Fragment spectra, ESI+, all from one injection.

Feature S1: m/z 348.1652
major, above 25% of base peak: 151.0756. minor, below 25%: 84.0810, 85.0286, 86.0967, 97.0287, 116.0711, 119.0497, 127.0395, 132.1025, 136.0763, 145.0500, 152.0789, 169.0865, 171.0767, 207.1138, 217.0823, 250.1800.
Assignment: Ion formula C15H26NO8+; adduct and structure open. Class: Organooxygen compounds. Retention 67 s.
Peaks:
  85.0286 C4H5O2+
  151.0756 C9H11O2+
  169.0865 C9H13O3+

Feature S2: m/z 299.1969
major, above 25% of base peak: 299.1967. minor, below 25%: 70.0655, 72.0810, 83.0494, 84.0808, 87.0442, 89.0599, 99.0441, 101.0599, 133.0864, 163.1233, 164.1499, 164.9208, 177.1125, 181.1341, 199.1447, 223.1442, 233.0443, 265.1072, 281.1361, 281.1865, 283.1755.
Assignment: Tentative composition C15H27N2O4+. Retention 77 s.
Peaks:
  70.0655 C4H8N+
  72.0810 C4H10N+
  83.0494 C5H7O+
  84.0808 C5H10N+
  87.0442 C4H7O2+
  99.0441 C5H7O2+
  101.0599 C5H9O2+
  163.1233 C10H15N2+
  181.1341 C10H17N2O+
  199.1447 C10H19N2O2+
  223.1442 C12H19N2O2+ (loss of C3H8O2)
  281.1865 C15H25N2O3+ (loss of H2O)
  299.1967 C15H27N2O4+ (precursor)

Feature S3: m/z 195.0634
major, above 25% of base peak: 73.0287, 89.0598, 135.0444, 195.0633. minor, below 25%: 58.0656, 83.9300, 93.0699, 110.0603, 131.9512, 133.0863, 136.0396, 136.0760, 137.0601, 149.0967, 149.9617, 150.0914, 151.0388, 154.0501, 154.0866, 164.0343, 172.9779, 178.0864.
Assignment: Ion formula C8H12NaO4+; adduct and structure open. Another ion of the same compound would help confirm this. Retention 92 s.
Peaks:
  73.0287 C3H5O2+
  89.0598 C4H9O2+
  93.0699 C7H9+
  135.0444 C8H7O2+ (loss of H5NaO2)
  137.0601 C8H9O2+ (loss of H3NaO2)
  195.0633 C8H12NaO4+ (precursor)

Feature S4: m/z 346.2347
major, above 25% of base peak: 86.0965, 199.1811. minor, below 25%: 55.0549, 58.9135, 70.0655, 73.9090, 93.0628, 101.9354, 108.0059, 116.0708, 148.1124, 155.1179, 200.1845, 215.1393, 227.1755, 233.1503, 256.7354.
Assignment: Ion C16H32N3O5+, likely [M+H]+ of C16H31N3O5; structure open. Class: Polypeptides. Retention 109 s.
Peaks:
  86.0965 C5H12N+
  116.0708 C5H10NO2+
  148.1124 C10H14N+
  155.1179 C8H15N2O+
  199.1811 C11H23N2O+
  215.1393 C10H19N2O3+
  227.1755 C12H23N2O2+
  233.1503 C10H21N2O4+

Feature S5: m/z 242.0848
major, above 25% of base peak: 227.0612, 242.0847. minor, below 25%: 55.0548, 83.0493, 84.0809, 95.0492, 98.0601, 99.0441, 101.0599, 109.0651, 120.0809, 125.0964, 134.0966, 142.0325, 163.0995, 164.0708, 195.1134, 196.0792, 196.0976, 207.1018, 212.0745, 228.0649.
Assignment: Ion C11H16NO3S+, likely [M+H]+ of C11H15NO3S; structure open. Retention 118 s.
Peaks:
  55.0548 C4H7+
  83.0493 C5H7O+
  84.0809 C5H10N+
  95.0492 C6H7O+
  98.0601 C5H8NO+
  99.0441 C5H7O2+
  101.0599 C5H9O2+
  109.0651 C7H9O+
  120.0809 C8H10N+
  125.0964 C8H13O+
  134.0966 C9H12N+
  142.0325 C6H8NOS+
  163.0995 C10H13NO+•
  164.0708 C9H10NO2+ (loss of C2H6OS)
  196.0792 C10H14NOS+ (loss of CH2O2)
  196.0976 C10H14NO3+ (loss of CH2S)
  212.0745 C10H14NO2S+ (loss of CH2O)
  227.0612 C10H13NO3S+•
  242.0847 C11H16NO3S+ (precursor)

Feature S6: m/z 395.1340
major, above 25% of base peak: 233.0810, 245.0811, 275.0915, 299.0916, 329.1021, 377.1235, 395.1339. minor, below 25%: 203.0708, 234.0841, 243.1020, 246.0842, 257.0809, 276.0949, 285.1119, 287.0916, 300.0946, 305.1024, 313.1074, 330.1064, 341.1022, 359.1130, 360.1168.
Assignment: Neutral formula C19H22O9 ([M+H]+); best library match aloesin, SMILES CC(=O)Cc1cc(=O)c2c(C)cc(O)c(C3OC(CO)C(O)C(O)C3O)c2o1. Class: Organic oxygen compounds / Organooxygen compounds. Retention 125 s.
Peaks:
  203.0708 C12H11O3+
  233.0810 C13H13O4+
  243.1020 C15H15O3+
  245.0811 C14H13O4+
  257.0809 C15H13O4+
  275.0915 C15H15O5+
  285.1119 C17H17O4+
  287.0916 C16H15O5+
  299.0916 C17H15O5+ (loss of C2H8O4)
  305.1024 C16H17O6+ (loss of C3H6O3)
  313.1074 C18H17O5+ (loss of CH6O4)
  329.1021 C18H17O6+ (loss of CH6O3)
  341.1022 C19H17O6+ (loss of 3 H2O)
  359.1130 C19H19O7+ (loss of 2 H2O)
  377.1235 C19H21O8+ (loss of H2O)
  395.1339 C19H23O9+ (precursor)

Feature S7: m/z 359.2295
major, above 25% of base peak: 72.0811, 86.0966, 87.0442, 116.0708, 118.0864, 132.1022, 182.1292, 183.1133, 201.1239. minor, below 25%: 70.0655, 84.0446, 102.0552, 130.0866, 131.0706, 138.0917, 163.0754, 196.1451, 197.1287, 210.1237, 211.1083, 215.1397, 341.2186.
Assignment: Ion C16H31N4O5+, likely [M+H]+ of C16H30N4O5; structure open. Retention 126 s.
Peaks:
  70.0655 C4H8N+
  72.0811 C4H10N+
  84.0446 C4H6NO+
  86.0966 C5H12N+
  87.0442 C4H7O2+
  102.0552 C4H8NO2+
  116.0708 C5H10NO2+
  118.0864 C5H12NO2+
  130.0866 C6H12NO2+
  131.0706 C6H11O3+
  132.1022 C6H14NO2+
  138.0917 C8H12NO+
  163.0754 C10H11O2+
  182.1292 C9H16N3O+
  183.1133 C9H15N2O2+
  196.1451 C10H18N3O+
  197.1287 C10H17N2O2+
  201.1239 C9H17N2O3+
  210.1237 C10H16N3O2+
  211.1083 C10H15N2O3+
  215.1397 C10H19N2O3+
  341.2186 C16H29N4O4+ (loss of H2O)

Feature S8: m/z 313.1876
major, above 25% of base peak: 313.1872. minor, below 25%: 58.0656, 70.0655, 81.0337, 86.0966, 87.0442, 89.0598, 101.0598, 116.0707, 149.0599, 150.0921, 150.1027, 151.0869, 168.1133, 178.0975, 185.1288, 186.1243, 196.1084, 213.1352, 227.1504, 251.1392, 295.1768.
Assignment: Tentative composition C14H25N4O4+. Retention 136 s.
Peaks:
  58.0656 C3H8N+
  70.0655 C4H8N+
  81.0337 C5H5O+
  86.0966 C5H12N+
  87.0442 C4H7O2+
  101.0598 C5H9O2+
  116.0707 C5H10NO2+
  149.0599 C9H9O2+
  150.0921 C9H12NO+
  150.1027 C8H12N3+
  151.0869 C8H11N2O+
  168.1133 C8H14N3O+
  178.0975 C9H12N3O+
  185.1288 C9H17N2O2+
  186.1243 C8H16N3O2+
  196.1084 C9H14N3O2+
  213.1352 C9H17N4O2+
  227.1504 C10H19N4O2+ (loss of C4H6O2)
  251.1392 C13H19N2O3+ (loss of CH6N2O)
  295.1768 C14H23N4O3+ (loss of H2O)
  313.1872 C14H25N4O4+ (precursor)

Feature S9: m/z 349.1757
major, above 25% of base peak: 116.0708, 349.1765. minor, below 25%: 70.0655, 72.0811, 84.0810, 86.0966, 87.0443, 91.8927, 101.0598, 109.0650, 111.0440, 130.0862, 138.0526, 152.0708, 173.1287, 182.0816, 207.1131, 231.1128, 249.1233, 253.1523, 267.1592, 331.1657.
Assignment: Tentative composition C18H25N2O5+. Retention 137 s.
Peaks:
  70.0655 C4H8N+
  72.0811 C4H10N+
  84.0810 C5H10N+
  86.0966 C5H12N+
  87.0443 C4H7O2+
  101.0598 C5H9O2+
  109.0650 C7H9O+
  111.0440 C6H7O2+
  116.0708 C5H10NO2+
  130.0862 C6H12NO2+
  152.0708 C8H10NO2+
  173.1287 C8H17N2O2+
  182.0816 C9H12NO3+
  207.1131 C11H15N2O2+
  231.1128 C13H15N2O2+
  249.1233 C13H17N2O3+
  267.1592 C15H23O4+ (loss of C3H2N2O)
  331.1657 C18H23N2O4+ (loss of H2O)
  349.1765 C18H25N2O5+ (precursor)

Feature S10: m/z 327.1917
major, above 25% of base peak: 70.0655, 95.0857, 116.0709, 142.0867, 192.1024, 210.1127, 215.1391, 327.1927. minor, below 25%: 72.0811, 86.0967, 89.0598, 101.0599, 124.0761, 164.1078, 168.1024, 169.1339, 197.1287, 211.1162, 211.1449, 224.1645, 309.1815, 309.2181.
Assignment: Ion C16H27N2O5+, likely [M+H]+ of C16H26N2O5; structure open. Class: Carboxylic acids and derivatives. Retention 140 s.
Peaks:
  70.0655 C4H8N+
  72.0811 C4H10N+
  86.0967 C5H12N+
  89.0598 C4H9O2+
  95.0857 C7H11+
  101.0599 C5H9O2+
  116.0709 C5H10NO2+
  124.0761 C7H10NO+
  142.0867 C7H12NO2+
  164.1078 C10H14NO+
  168.1024 C9H14NO2+
  169.1339 C9H17N2O+
  192.1024 C11H14NO2+
  197.1287 C10H17N2O2+
  210.1127 C11H16NO3+
  211.1449 C11H19N2O2+
  215.1391 C10H19N2O3+
  224.1645 C13H22NO2+
  309.1815 C16H25N2O4+ (loss of H2O)
  327.1927 C16H27N2O5+ (precursor)

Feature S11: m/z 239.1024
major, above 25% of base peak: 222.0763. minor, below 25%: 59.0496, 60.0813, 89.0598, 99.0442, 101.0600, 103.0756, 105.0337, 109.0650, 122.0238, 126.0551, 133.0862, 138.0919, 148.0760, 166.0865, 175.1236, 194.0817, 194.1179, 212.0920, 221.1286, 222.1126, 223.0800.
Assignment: Ion formula C11H15N2O4+; adduct and structure open. Retention 143 s.
Peaks:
  59.0496 C3H7O+
  60.0813 C3H10N+
  89.0598 C4H9O2+
  99.0442 C5H7O2+
  101.0600 C5H9O2+
  103.0756 C5H11O2+
  105.0337 C7H5O+
  109.0650 C7H9O+
  122.0238 C6H4NO2+
  126.0551 C6H8NO2+
  138.0919 C8H12NO+
  148.0760 C9H10NO+ (loss of C2H5NO3)
  166.0865 C9H12NO2+ (loss of C2H3NO2)
  194.0817 C10H12NO3+ (loss of CH3NO)
  212.0920 C10H14NO4+ (loss of HCN)
  222.0763 C11H12NO4+ (loss of NH3)

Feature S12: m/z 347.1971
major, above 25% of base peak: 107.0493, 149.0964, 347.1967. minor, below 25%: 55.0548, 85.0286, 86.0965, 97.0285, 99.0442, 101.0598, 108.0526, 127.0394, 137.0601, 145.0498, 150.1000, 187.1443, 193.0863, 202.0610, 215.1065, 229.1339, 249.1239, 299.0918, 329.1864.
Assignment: Ion C19H27N2O4+; neutral C19H26N2O4, RDBE 8; structure open. Retention 151 s.
Peaks:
  55.0548 C4H7+
  85.0286 C4H5O2+
  86.0965 C5H12N+
  97.0285 C5H5O2+
  99.0442 C5H7O2+
  107.0493 C7H7O+
  127.0394 C6H7O3+
  137.0601 C8H9O2+
  145.0498 C6H9O4+
  149.0964 C10H13O+
  187.1443 C9H19N2O2+
  193.0863 C11H13O3+
  229.1339 C14H17N2O+
  249.1239 C13H17N2O3+ (loss of C6H10O)
  329.1864 C19H25N2O3+ (loss of H2O)
  347.1967 C19H27N2O4+ (precursor)

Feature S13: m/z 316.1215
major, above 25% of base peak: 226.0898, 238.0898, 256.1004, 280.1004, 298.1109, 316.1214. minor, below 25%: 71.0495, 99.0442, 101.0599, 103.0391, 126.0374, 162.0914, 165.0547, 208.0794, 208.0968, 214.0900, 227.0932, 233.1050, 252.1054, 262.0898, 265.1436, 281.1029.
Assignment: Ion C14H22NO5S+, likely [M+H]+ of C14H21NO5S; structure open. Retention 167 s.
Peaks:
  71.0495 C4H7O+
  99.0442 C5H7O2+
  101.0599 C5H9O2+
  103.0391 C4H7O3+
  126.0374 C6H8NS+
  162.0914 C10H12NO+
  165.0547 C9H9O3+
  208.0794 C11H14NOS+
  208.0968 C11H14NO3+
  214.0900 C10H16NO2S+
  226.0898 C11H16NO2S+ (loss of C3H6O3)
  238.0898 C12H16NO2S+ (loss of C2H6O3)
  252.1054 C13H18NO2S+ (loss of CH2O2 + H2O)
  256.1004 C12H18NO3S+ (loss of C2H4O2)
  262.0898 C14H16NO2S+ (loss of 3 H2O)
  280.1004 C14H18NO3S+ (loss of 2 H2O)
  298.1109 C14H20NO4S+ (loss of H2O)
  316.1214 C14H22NO5S+ (precursor)

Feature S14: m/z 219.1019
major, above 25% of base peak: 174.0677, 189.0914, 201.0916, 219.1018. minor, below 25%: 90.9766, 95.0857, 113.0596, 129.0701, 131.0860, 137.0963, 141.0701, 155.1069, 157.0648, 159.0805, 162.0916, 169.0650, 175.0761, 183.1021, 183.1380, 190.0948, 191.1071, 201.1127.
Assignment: Ion formula C13H15O3+; adduct and structure open. Retention 174 s.
Peaks:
  95.0857 C7H11+
  113.0596 C6H9O2+
  129.0701 C10H9+ (loss of C3H6O3)
  131.0860 C10H11+ (loss of C3H4O3)
  137.0963 C9H13O+ (loss of C4H2O2)
  141.0701 C11H9+ (loss of C2H6O3)
  157.0648 C11H9O+ (loss of C2H6O2)
  159.0805 C11H11O+ (loss of C2H4O2)
  169.0650 C12H9O+ (loss of CH6O2)
  174.0677 C11H10O2+•
  175.0761 C11H11O2+ (loss of C2H4O)
  189.0914 C12H13O2+ (loss of CH2O)
  191.1071 C12H15O2+ (loss of CO)
  201.0916 C13H13O2+ (loss of H2O)
  219.1018 C13H15O3+ (precursor)

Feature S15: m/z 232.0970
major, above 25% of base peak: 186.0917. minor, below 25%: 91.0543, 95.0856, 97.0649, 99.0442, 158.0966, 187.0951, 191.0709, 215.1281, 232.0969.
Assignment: Ion C13H14NO3+, likely [M+H]+ of C13H13NO3; structure open. Retention 188 s.
Peaks:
  91.0543 C7H7+
  158.0966 C11H12N+ (loss of C2H2O3)
  186.0917 C12H12NO+ (loss of CH2O2)
  232.0969 C13H14NO3+ (precursor)

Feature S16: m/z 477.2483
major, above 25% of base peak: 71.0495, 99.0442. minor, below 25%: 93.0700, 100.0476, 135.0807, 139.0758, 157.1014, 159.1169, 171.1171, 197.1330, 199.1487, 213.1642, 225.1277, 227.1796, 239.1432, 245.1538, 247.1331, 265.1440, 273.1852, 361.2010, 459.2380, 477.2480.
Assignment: Ion formula C26H37O8+; adduct and structure open. Retention 194 s.
Peaks:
  71.0495 C4H7O+
  93.0700 C7H9+
  99.0442 C5H7O2+
  135.0807 C9H11O+
  139.0758 C8H11O2+
  157.1014 C12H13+
  159.1169 C12H15+
  171.1171 C13H15+
  197.1330 C15H17+
  199.1487 C15H19+
  213.1642 C16H21+
  225.1277 C16H17O+
  227.1796 C17H23+
  239.1432 C17H19O+
  245.1538 C16H21O2+
  247.1331 C15H19O3+
  265.1440 C15H21O4+
  273.1852 C18H25O2+
  361.2010 C21H29O5+
  459.2380 C26H35O7+ (loss of H2O)
  477.2480 C26H37O8+ (precursor)

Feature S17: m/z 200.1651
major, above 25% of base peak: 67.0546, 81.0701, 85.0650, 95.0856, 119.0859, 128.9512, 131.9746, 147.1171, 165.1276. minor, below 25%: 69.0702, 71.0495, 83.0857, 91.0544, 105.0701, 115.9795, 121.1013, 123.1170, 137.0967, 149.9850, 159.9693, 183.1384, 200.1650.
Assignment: Ion formula C11H22NO2+; adduct and structure open. Retention 209 s.
Peaks:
  67.0546 C5H7+
  69.0702 C5H9+
  71.0495 C4H7O+
  81.0701 C6H9+
  83.0857 C6H11+
  85.0650 C5H9O+
  91.0544 C7H7+
  95.0856 C7H11+
  105.0701 C8H9+ (loss of C3H13NO2)
  119.0859 C9H11+ (loss of C2H11NO2)
  121.1013 C9H13+ (loss of C2H9NO2)
  123.1170 C9H15+ (loss of C2H7NO2)
  137.0967 C9H13O+ (loss of C2H9NO)
  147.1171 C11H15+ (loss of 2 H2O + NH3)
  165.1276 C11H17O+ (loss of H2O + NH3)
  183.1384 C11H19O2+ (loss of NH3)
  200.1650 C11H22NO2+ (precursor)

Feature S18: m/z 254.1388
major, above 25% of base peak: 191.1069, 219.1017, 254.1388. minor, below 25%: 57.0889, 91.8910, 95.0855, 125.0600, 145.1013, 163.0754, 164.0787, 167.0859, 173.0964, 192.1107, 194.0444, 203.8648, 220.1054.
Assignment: C13H16O4, seen as [M+NH4]+; assigned to Ibuprofen carboxy acid, CC(Cc1ccc(C(C)C(=O)O)cc1)C(=O)O. Class: Phenylpropanoic acids. Retention 211 s.
Ranked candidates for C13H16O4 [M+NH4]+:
  Ibuprofen carboxy acid, CC(Cc1ccc(C(C)C(=O)O)cc1)C(=O)O, p=0.92
  something else, p=0.08
Peaks:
  125.0600 C7H9O2+
  145.1013 C11H13+
  163.0754 C10H11O2+ (loss of C3H9NO2)
  173.0964 C12H13O+ (loss of CH7NO3)
  191.1069 C12H15O2+ (loss of CH5NO2)
  219.1017 C13H15O3+ (loss of H2O + NH3)
  254.1388 C13H20NO4+ (precursor)

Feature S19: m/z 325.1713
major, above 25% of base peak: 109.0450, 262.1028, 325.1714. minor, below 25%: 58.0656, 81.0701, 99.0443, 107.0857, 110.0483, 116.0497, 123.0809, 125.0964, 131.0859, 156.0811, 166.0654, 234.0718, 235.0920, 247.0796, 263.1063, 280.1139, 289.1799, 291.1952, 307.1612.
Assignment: [M+H]+ of C20H21FN2O. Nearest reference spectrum Citalopram, CN(C)CCCC1(c2ccc(F)cc2)OCc2cc(C#N)ccc21; the fit is partial, so an isomer is as likely. Belongs to Benzenoids / Benzene and substituted derivatives. Retention 213 s.
Peaks:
  58.0656 C3H8N+
  109.0450 C7H6F+
  116.0497 C8H6N+
  156.0811 C11H10N+
  166.0654 C12H8N+
  235.0920 C17H12F+ (loss of C3H10N2O)
  262.1028 C18H13FN+ (loss of C2H9NO)
  280.1139 C18H15FNO+ (loss of C2H7N)
  307.1612 C20H20FN2+ (loss of H2O)
  325.1714 C20H22FN2O+ (precursor)

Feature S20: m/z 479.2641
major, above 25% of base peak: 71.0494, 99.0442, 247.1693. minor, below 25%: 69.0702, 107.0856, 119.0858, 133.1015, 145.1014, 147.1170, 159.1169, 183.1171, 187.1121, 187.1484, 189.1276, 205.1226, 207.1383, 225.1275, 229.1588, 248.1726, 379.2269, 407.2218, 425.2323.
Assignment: Ion formula C26H39O8+; adduct and structure open. Retention 213 s.
Peaks:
  69.0702 C5H9+
  71.0494 C4H7O+
  99.0442 C5H7O2+
  107.0856 C8H11+
  119.0858 C9H11+
  133.1015 C10H13+
  145.1014 C11H13+
  147.1170 C11H15+
  159.1169 C12H15+
  183.1171 C14H15+
  187.1121 C13H15O+
  187.1484 C14H19+
  189.1276 C13H17O+
  205.1226 C13H17O2+
  207.1383 C13H19O2+
  225.1275 C16H17O+
  229.1588 C16H21O+
  247.1693 C16H23O2+
  379.2269 C25H31O3+
  407.2218 C26H31O4+ (loss of H8O4)
  425.2323 C26H33O5+ (loss of 3 H2O)

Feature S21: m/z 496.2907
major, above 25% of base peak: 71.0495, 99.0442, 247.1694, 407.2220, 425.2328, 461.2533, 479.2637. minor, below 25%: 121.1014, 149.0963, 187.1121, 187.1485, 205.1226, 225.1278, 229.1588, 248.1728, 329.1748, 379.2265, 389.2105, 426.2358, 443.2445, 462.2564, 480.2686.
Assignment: Ion C26H42NO8+, likely [M+NH4]+ of C26H38O8; structure open. Retention 215 s.
Peaks:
  71.0495 C4H7O+
  99.0442 C5H7O2+
  121.1014 C9H13+
  149.0963 C10H13O+
  187.1121 C13H15O+
  187.1485 C14H19+
  205.1226 C13H17O2+
  225.1278 C16H17O+
  229.1588 C16H21O+
  247.1694 C16H23O2+
  379.2265 C25H31O3+
  407.2220 C26H31O4+ (loss of H11NO4)
  425.2328 C26H33O5+ (loss of H9NO3)
  443.2445 C26H35O6+ (loss of 2 H2O + NH3)
  461.2533 C26H37O7+ (loss of H2O + NH3)
  479.2637 C26H39O8+ (loss of NH3)

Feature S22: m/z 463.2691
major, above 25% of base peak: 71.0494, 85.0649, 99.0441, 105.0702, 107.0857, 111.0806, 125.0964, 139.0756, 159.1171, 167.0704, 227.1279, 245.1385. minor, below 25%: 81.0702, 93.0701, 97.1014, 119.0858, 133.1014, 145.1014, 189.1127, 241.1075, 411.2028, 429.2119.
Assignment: Ion formula C26H39O7+; adduct and structure open. Retention 217 s.
Peaks:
  71.0494 C4H7O+
  81.0702 C6H9+
  85.0649 C5H9O+
  93.0701 C7H9+
  97.1014 C7H13+
  99.0441 C5H7O2+
  105.0702 C8H9+
  107.0857 C8H11+
  111.0806 C7H11O+
  119.0858 C9H11+
  125.0964 C8H13O+
  133.1014 C10H13+
  139.0756 C8H11O2+
  145.1014 C11H13+
  159.1171 C12H15+
  167.0704 C9H11O3+
  189.1127 C9H17O4+
  227.1279 C12H19O4+
  241.1075 C12H17O5+
  245.1385 C12H21O5+

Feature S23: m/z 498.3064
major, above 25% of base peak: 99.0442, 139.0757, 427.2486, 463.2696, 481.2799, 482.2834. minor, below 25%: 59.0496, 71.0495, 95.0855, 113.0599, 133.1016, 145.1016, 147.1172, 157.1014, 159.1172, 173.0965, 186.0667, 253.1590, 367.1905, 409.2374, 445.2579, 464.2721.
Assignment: Ion C26H44NO8+, likely [M+NH4]+ of C26H40O8; structure open. Retention 218 s.
Peaks:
  59.0496 C3H7O+
  71.0495 C4H7O+
  95.0855 C7H11+
  99.0442 C5H7O2+
  113.0599 C6H9O2+
  133.1016 C10H13+
  139.0757 C8H11O2+
  145.1016 C11H13+
  147.1172 C11H15+
  157.1014 C12H13+
  159.1172 C12H15+
  173.0965 C12H13O+
  253.1590 C18H21O+
  367.1905 C23H27O4+
  409.2374 C26H33O4+ (loss of H11NO4)
  427.2486 C26H35O5+ (loss of H9NO3)
  445.2579 C26H37O6+ (loss of 2 H2O + NH3)
  463.2696 C26H39O7+ (loss of H2O + NH3)
  481.2799 C26H41O8+ (loss of NH3)

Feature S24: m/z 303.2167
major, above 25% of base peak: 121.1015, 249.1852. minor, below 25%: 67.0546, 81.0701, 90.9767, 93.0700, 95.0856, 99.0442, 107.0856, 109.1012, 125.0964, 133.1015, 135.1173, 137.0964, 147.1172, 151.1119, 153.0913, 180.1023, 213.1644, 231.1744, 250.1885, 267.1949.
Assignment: Ion C16H31O5+, likely [M+H]+ of C16H30O5; structure open. Class: Fatty Acyls. Retention 237 s.
Peaks:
  67.0546 C5H7+
  81.0701 C6H9+
  93.0700 C7H9+
  95.0856 C7H11+
  99.0442 C5H7O2+
  107.0856 C8H11+
  109.1012 C8H13+
  121.1015 C9H13+
  125.0964 C8H13O+
  133.1015 C10H13+
  135.1173 C10H15+
  137.0964 C9H13O+
  147.1172 C11H15+
  151.1119 C10H15O+
  153.0913 C9H13O2+
  213.1644 C16H21+ (loss of H10O5)
  231.1744 C16H23O+ (loss of H8O4)
  249.1852 C16H25O2+ (loss of 3 H2O)
  267.1949 C16H27O3+ (loss of 2 H2O)

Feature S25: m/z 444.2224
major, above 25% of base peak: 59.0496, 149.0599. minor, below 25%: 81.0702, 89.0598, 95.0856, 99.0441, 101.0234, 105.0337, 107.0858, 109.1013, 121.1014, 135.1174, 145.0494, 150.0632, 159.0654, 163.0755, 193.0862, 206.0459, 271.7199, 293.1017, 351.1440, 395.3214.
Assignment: Ion C21H34NO9+, likely [M+NH4]+ of C21H30O9; structure open. Class: Benzene and substituted derivatives. Retention 254 s.
Peaks:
  59.0496 C3H7O+
  81.0702 C6H9+
  89.0598 C4H9O2+
  95.0856 C7H11+
  99.0441 C5H7O2+
  101.0234 C4H5O3+
  105.0337 C7H5O+
  107.0858 C8H11+
  109.1013 C8H13+
  121.1014 C9H13+
  135.1174 C10H15+
  145.0494 C6H9O4+
  149.0599 C9H9O2+
  159.0654 C7H11O4+
  163.0755 C10H11O2+
  193.0862 C11H13O3+
  206.0459 C10H8NO4+
  351.1440 C18H23O7+ (loss of C3H11NO2)

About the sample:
Source: Homo sapiens
Instrument: Q Exactive
Study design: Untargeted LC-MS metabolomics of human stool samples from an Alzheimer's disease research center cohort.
Material: stool
Dataset: U19 Stanford ADRC Samples
Keywords: metabolomics, stool samples
